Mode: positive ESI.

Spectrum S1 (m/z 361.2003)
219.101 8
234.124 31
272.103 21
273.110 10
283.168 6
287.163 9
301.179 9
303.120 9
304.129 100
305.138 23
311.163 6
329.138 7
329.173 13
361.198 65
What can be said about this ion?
Ion formula probably C21H29O5+. RT = 8.8 min

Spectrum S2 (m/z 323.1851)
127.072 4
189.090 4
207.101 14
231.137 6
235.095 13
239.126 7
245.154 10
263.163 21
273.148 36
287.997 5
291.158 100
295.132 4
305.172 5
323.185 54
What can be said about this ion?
Ion C18H27O5+, likely [M+H]+ of C18H26O5; structure open. RT = 8.6 min

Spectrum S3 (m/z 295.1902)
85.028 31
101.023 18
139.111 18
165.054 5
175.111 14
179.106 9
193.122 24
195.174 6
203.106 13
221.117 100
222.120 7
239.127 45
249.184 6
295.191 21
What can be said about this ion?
Ion formula C17H27O4+; adduct and structure open. RT = 8.4 min

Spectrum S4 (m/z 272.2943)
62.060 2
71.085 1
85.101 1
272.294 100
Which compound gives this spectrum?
Assigned ions: 85.101 C6H13+, 71.085 C5H11+, 62.060 C2H8NO+. Ion C17H38NO+, likely [M+H]+ of C17H37NO; structure open. RT = 8.6 min

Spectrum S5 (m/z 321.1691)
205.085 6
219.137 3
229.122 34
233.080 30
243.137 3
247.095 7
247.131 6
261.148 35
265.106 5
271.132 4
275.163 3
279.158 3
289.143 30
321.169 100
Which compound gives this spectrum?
Ion C18H25O5+, likely [M+H]+ of C18H24O5; structure open. RT = 8.8 min

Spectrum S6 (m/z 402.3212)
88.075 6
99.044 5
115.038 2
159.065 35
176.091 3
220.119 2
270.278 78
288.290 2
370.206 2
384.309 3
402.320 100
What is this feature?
Assigned ions: 270.278 C17H36NO+, 159.065 C7H11O4+, 99.044 C5H7O2+, 88.075 C4H10NO+. Ion formula probably C22H44NO5+. RT = 8.4 min.
Chance of each structure for C22H43NO5 [M+H]+: 0.10 CCCCCCCCCCCCCN(CCO)CCOC(=O)CCCC(=O)O (in silico); 0.90 not listed

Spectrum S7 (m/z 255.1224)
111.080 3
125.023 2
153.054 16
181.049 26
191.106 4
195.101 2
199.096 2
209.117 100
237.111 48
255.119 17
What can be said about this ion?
Ion formula C13H19O5+; adduct and structure open. RT = 8.1 min

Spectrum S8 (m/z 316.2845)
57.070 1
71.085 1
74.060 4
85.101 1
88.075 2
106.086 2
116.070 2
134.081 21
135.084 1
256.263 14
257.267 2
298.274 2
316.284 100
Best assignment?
Ion C18H38NO3+, likely [M+H]+ of C18H37NO3; structure open. RT = 8.4 min

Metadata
Source given for the study: environmental samples
Acquired on: LTQ Orbitrap Elite
Material: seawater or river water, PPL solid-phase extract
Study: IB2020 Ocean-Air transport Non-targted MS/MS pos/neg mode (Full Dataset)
